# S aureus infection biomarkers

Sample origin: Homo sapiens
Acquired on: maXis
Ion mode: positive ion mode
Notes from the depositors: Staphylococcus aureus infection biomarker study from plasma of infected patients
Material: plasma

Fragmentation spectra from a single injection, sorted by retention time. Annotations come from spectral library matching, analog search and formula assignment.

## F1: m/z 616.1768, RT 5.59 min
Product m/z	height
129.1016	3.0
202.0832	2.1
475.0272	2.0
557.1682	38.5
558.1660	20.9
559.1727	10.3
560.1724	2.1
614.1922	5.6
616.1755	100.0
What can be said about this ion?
Assigned ions: 475.0272 C17H7F3N8O4P+, 129.1016 C6H13N2O+. Best formula C26H25F3N9O4P as [M+H]+; not identified further.

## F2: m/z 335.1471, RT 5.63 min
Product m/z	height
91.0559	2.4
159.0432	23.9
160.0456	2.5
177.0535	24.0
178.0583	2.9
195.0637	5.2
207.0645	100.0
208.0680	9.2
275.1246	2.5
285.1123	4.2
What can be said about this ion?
Main product ions: 207.0645 C11H11O4+, 195.0637 C10H11O4+, 177.0535 C10H9O3+, 159.0432 C10H7O2+. [M+H]+ of C18H22O6; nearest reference COC(=O)CCC(C)=CCc1c(O)c2c(c(C)c1OC)COC2=O, or a close isomer.

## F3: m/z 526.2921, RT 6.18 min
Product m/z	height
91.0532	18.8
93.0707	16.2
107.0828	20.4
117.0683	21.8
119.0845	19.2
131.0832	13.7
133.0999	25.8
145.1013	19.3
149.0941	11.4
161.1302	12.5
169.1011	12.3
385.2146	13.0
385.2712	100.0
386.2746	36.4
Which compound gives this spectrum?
Assigned ions: 169.1011 C13H13+, 145.1013 C11H13+, 133.0999 C10H13+, 119.0845 C9H11+, 117.0683 C9H9+, 91.0532 C7H7+. Composition C27H45NO7P+; not identified further. Likely class: Glycerophospholipids.

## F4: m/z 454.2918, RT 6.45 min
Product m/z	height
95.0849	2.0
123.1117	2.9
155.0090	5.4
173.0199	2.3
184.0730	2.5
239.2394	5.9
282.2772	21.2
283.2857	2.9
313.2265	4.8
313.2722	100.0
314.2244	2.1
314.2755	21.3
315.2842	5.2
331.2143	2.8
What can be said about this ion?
[M+H]+ of LPE 16:0, C21H44NO7P (rule-based lipid annotation).

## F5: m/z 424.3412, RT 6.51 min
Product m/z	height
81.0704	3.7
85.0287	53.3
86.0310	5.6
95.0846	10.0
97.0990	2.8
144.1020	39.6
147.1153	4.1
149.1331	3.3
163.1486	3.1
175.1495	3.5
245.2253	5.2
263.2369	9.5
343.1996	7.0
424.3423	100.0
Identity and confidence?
Lipid CAR 18:2 (C25H46NO4, [M]+); chains and positions are not fixed.

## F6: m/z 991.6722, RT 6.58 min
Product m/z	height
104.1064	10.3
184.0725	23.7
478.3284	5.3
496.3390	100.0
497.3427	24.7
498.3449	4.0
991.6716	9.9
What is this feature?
Composition C48H101N2O14P2+; not identified further. Likely class: Glycerophospholipids.

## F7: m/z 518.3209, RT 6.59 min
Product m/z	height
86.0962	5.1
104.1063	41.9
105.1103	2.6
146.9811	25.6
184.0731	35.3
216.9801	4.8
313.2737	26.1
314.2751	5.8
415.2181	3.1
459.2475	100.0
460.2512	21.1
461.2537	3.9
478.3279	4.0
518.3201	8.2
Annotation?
Tentative: LPC 16:0 (C24H50NO7P, [M+Na]+). Belongs to lysophosphatidylcholine.

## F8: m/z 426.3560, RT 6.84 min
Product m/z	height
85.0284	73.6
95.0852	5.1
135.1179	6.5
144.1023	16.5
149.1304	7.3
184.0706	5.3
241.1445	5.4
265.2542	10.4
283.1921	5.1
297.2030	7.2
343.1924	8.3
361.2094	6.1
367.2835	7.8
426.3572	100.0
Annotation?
Assigned ions: 367.2835 C22H39O4+, 85.0284 C4H5O2+. [M+H]+ of CAR 18:1, C25H47NO4 (rule-based lipid annotation).

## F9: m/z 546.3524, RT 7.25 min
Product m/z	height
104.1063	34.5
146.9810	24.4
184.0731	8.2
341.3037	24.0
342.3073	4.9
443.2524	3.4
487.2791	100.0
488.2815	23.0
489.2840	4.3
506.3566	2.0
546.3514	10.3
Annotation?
Lipid LPC 18:0 (C26H54NO7P, [M+Na]+), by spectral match. Belongs to lysophosphatidylcholine.

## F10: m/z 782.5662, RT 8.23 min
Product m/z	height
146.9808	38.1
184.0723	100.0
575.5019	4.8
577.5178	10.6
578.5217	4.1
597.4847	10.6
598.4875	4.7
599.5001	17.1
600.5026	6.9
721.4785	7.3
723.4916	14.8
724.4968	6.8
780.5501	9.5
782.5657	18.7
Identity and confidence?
Fragments: 723.4916 C39H73NaO8P+, 577.5178 C37H69O4+, 575.5019 C37H67O4+, 146.9808 C2H5NaO4P+. Composition C42H82NNaO8P+; not identified further. Likely class: Glycerophospholipids.

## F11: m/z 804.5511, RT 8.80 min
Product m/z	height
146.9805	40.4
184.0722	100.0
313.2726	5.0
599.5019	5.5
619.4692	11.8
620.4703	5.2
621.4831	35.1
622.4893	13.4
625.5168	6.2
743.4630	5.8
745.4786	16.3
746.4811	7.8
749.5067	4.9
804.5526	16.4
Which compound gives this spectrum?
Peaks explained: 625.5168 C41H69O4+, 599.5019 C39H67O4+, 313.2726 C19H37O3+, 146.9805 C2H5NaO4P+. Composition C44H80NNaO8P+; not identified further. Likely class: Glycerophospholipids.

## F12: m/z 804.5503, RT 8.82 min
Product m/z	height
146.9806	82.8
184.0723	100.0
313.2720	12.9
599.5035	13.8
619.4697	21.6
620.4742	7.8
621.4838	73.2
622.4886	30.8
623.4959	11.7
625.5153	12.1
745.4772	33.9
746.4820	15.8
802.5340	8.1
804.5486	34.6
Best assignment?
Composition C44H80NNaO8P+; not identified further. Likely class: Glycerophospholipids.
